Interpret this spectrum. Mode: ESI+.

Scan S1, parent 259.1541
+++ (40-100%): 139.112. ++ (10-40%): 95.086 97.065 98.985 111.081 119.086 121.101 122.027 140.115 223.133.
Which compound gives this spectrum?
Likely formula C13H22O5 ([M+H]+, ion C13H23O5+). RT 2.5 min.
Peak assignments: 95.086 C7H11+; 97.065 C6H9O+; 111.081 C7H11O+; 119.086 C9H11+; 121.101 C9H13+; 139.112 C9H15O+; 223.133 C13H19O3+

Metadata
Sample origin: Homo sapiens
Mass spectrometer: Q Exactive
Study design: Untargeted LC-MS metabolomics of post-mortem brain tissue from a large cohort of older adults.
Sample: material: brain tissue
Data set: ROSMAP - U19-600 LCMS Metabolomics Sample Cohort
